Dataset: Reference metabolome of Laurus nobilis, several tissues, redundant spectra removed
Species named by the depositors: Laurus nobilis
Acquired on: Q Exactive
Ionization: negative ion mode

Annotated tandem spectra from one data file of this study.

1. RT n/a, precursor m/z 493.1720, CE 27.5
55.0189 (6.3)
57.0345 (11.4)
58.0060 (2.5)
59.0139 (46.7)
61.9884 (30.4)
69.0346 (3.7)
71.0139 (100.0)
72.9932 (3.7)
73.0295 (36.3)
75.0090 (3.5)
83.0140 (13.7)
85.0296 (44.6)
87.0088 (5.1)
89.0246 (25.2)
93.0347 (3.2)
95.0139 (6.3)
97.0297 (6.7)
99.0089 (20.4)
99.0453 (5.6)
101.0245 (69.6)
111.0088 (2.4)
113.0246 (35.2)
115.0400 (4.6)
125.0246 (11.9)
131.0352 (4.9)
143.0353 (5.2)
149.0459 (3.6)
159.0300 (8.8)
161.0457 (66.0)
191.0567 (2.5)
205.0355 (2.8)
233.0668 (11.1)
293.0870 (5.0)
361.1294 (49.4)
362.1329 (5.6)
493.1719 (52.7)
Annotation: Ion formula probably C24H29O11-.
Assigned peaks: 493.1719 C24H29O11- (precursor); 361.1294 C19H21O7- (loss of C5H8O4); 233.0668 C9H13O7-; 161.0457 C6H9O5-; 159.0300 C6H7O5-; 143.0353 C6H7O4-; 131.0352 C5H7O4-; 125.0246 C6H5O3-; 115.0400 C5H7O3-; 113.0246 C5H5O3-; 101.0245 C4H5O3-; 99.0453 C5H7O2-; 99.0089 C4H3O3-; 97.0297 C5H5O2-; 95.0139 C5H3O2-; 89.0246 C3H5O3-; 87.0088 C3H3O3-; 85.0296 C4H5O2-; 83.0140 C4H3O2-; 73.0295 C3H5O2-; 71.0139 C3H3O2-; 59.0139 C2H3O2-; 57.0345 C3H5O-; 55.0189 C3H3O-

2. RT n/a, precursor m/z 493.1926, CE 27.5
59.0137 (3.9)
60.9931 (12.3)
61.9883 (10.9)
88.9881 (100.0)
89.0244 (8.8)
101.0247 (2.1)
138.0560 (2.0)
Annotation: Unassigned.

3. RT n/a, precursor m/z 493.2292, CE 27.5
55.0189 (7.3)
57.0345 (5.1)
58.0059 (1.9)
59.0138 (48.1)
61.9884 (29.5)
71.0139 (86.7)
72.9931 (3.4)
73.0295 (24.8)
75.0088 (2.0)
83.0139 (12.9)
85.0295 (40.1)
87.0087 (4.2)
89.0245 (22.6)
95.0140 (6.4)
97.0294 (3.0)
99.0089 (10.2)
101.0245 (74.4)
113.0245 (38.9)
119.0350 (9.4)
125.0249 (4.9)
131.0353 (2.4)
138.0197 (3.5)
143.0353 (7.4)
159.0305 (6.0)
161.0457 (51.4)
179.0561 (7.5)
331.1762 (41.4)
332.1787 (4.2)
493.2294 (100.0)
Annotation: The ion is C22H37O12-.
Assigned peaks: 493.2294 C22H37O12- (precursor); 331.1762 C16H27O7- (loss of C6H10O5); 179.0561 C6H11O6-; 161.0457 C6H9O5-; 159.0305 C6H7O5-; 143.0353 C6H7O4-; 125.0249 C6H5O3-; 119.0350 C4H7O4-; 113.0245 C5H5O3-; 101.0245 C4H5O3-; 99.0089 C4H3O3-; 95.0140 C5H3O2-; 89.0245 C3H5O3-; 87.0087 C3H3O3-; 85.0295 C4H5O2-; 83.0139 C4H3O2-; 73.0295 C3H5O2-; 71.0139 C3H3O2-; 59.0138 C2H3O2-; 57.0345 C3H5O-; 55.0189 C3H3O-

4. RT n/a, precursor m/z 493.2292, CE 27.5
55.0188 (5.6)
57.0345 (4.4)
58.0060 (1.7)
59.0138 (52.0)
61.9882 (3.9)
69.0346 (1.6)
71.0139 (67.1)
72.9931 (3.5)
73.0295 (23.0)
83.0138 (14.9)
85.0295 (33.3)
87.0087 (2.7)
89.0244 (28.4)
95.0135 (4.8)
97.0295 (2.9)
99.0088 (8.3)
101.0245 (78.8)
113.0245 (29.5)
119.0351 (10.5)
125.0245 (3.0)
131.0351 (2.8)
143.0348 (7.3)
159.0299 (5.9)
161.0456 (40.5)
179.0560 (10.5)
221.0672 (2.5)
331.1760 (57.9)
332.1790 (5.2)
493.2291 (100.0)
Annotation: The ion is C22H37O12-. Likely class: Prenol lipids.
Assigned peaks: 493.2291 C22H37O12- (precursor); 179.0560 C6H11O6-; 161.0456 C6H9O5-; 159.0299 C6H7O5-; 143.0348 C6H7O4-; 119.0351 C4H7O4-; 113.0245 C5H5O3-; 101.0245 C4H5O3-; 99.0088 C4H3O3-; 95.0135 C5H3O2-; 89.0244 C3H5O3-; 85.0295 C4H5O2-; 83.0138 C4H3O2-; 73.0295 C3H5O2-; 72.9931 C2HO3-; 71.0139 C3H3O2-; 59.0138 C2H3O2-; 57.0345 C3H5O-; 55.0188 C3H3O-

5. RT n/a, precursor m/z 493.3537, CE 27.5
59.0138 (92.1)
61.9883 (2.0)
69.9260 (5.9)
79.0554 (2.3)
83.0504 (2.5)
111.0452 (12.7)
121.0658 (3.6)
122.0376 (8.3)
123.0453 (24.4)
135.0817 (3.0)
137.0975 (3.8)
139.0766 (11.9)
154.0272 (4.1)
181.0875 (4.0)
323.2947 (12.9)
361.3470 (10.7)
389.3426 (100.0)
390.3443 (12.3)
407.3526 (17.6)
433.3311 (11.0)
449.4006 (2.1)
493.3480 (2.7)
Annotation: The ion is C29H49O6-.
Assigned peaks: 389.3426 C26H45O2- (loss of C3H4O4); 181.0875 C10H13O3-; 139.0766 C8H11O2-; 123.0453 C7H7O2-; 111.0452 C6H7O2-; 59.0138 C2H3O2-

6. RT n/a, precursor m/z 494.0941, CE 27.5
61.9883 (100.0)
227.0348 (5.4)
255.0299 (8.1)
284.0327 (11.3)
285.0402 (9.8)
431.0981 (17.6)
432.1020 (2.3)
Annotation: Not annotated.

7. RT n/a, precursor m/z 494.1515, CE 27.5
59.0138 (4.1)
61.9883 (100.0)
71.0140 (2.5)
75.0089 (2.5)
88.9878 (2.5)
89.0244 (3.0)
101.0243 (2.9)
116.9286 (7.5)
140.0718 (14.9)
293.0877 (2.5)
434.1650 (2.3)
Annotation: Precursor ion composition C19H28NO14-; no structure assigned.
Assigned peaks: 140.0718 C7H10NO2-; 59.0138 C2H3O2-

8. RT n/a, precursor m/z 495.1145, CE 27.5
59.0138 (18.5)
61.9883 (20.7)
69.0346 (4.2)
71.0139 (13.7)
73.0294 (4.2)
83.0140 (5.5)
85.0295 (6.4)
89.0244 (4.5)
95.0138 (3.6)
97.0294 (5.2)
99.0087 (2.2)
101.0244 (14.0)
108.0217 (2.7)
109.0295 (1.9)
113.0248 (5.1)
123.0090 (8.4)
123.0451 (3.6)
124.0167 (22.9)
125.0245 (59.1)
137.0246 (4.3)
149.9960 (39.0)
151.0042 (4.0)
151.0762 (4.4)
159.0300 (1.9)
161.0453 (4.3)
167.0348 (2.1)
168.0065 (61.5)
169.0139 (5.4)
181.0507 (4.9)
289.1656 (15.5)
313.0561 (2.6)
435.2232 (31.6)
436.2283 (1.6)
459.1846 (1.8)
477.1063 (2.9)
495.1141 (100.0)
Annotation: The ion is C22H23O13-.
Assigned peaks: 495.1141 C22H23O13- (precursor); 477.1063 C22H21O12- (loss of H2O); 181.0507 C9H9O4-; 169.0139 C7H5O5-; 168.0065 C7H4O5-•; 161.0453 C6H9O5-; 151.0762 C9H11O2-; 137.0246 C7H5O3-; 125.0245 C6H5O3-; 124.0167 C6H4O3-•; 123.0451 C7H7O2-; 113.0248 C5H5O3-; 101.0244 C4H5O3-; 97.0294 C5H5O2-; 95.0138 C5H3O2-; 89.0244 C3H5O3-; 85.0295 C4H5O2-; 83.0140 C4H3O2-; 73.0294 C3H5O2-; 71.0139 C3H3O2-; 69.0346 C4H5O-; 59.0138 C2H3O2-

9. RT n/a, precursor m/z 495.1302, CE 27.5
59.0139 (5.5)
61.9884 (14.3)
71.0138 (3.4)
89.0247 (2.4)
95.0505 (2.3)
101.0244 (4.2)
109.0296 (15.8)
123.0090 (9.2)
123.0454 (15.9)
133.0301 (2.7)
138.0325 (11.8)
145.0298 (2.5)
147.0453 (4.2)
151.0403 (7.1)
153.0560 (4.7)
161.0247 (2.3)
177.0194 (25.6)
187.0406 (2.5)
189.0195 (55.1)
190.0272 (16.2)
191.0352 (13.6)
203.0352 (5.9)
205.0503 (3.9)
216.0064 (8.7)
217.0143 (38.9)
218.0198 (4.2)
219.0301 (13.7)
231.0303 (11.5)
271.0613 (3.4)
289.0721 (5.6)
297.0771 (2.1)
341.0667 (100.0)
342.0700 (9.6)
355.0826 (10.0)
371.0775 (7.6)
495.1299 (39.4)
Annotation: The ion is C26H23O10-. Likely class: Flavonoids.
Assigned peaks: 495.1299 C26H23O10- (precursor); 371.0775 C19H15O8- (loss of C7H8O2); 355.0826 C19H15O7- (loss of C7H8O3); 341.0667 C18H13O7- (loss of C8H10O3); 289.0721 C15H13O6-; 231.0303 C12H7O5-; 219.0301 C11H7O5-; 203.0352 C11H7O4-; 191.0352 C10H7O4-; 190.0272 C10H6O4-•; 177.0194 C9H5O4-; 153.0560 C8H9O3-; 151.0403 C8H7O3-; 147.0453 C9H7O2-; 138.0325 C7H6O3-•; 123.0454 C7H7O2-; 109.0296 C6H5O2-; 101.0244 C4H5O3-; 59.0139 C2H3O2-

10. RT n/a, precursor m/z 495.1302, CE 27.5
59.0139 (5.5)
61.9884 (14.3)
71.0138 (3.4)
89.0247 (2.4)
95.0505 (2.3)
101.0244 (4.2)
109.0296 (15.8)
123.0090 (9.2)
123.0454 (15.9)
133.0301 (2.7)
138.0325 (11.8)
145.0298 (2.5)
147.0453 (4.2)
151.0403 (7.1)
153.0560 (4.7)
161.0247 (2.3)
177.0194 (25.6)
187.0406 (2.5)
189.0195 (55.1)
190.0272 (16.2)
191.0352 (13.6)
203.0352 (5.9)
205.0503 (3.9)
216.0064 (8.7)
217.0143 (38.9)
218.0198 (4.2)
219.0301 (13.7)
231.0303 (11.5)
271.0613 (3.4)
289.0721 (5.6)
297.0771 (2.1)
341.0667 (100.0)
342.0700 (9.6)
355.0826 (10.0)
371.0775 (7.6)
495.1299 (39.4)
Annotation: The ion is C26H23O10-. Likely class: Flavonoids.
Assigned peaks: 495.1299 C26H23O10- (precursor); 371.0775 C19H15O8- (loss of C7H8O2); 355.0826 C19H15O7- (loss of C7H8O3); 341.0667 C18H13O7- (loss of C8H10O3); 289.0721 C15H13O6-; 231.0303 C12H7O5-; 219.0301 C11H7O5-; 203.0352 C11H7O4-; 191.0352 C10H7O4-; 190.0272 C10H6O4-•; 177.0194 C9H5O4-; 153.0560 C8H9O3-; 151.0403 C8H7O3-; 147.0453 C9H7O2-; 138.0325 C7H6O3-•; 123.0454 C7H7O2-; 109.0296 C6H5O2-; 101.0244 C4H5O3-; 59.0139 C2H3O2-

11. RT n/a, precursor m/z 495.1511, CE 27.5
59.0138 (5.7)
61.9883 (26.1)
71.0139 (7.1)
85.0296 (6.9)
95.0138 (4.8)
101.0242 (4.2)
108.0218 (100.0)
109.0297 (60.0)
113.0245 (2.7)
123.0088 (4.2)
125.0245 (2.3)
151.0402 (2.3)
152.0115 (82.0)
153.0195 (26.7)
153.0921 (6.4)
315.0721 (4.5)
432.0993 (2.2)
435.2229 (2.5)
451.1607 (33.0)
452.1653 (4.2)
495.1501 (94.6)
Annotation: The ion is C23H27O12-.
Assigned peaks: 495.1501 C23H27O12- (precursor); 315.0721 C13H15O9- (loss of C10H12O3); 153.0921 C9H13O2-; 153.0195 C7H5O4-; 152.0115 C7H4O4-•; 109.0297 C6H5O2-; 108.0218 C6H4O2-•; 101.0242 C4H5O3-; 95.0138 C5H3O2-; 85.0296 C4H5O2-; 71.0139 C3H3O2-; 59.0138 C2H3O2-

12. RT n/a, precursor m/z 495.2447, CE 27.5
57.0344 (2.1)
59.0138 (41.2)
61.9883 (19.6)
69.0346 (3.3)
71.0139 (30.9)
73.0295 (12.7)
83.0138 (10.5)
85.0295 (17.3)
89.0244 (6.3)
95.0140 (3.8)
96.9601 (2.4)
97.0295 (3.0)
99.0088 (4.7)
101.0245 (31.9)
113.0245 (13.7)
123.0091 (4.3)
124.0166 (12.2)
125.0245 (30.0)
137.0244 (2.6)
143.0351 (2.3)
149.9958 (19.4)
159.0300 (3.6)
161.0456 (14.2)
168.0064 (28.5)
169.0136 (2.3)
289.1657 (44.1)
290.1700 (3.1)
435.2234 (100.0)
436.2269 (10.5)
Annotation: The ion is C22H39O12-.
Assigned peaks: 435.2234 C20H35O10- (loss of C2H4O2); 289.1657 C14H25O6-; 168.0064 C7H4O5-•; 161.0456 C6H9O5-; 125.0245 C6H5O3-; 124.0166 C6H4O3-•; 113.0245 C5H5O3-; 101.0245 C4H5O3-; 99.0088 C4H3O3-; 89.0244 C3H5O3-; 85.0295 C4H5O2-; 83.0138 C4H3O2-; 73.0295 C3H5O2-; 71.0139 C3H3O2-; 59.0138 C2H3O2-
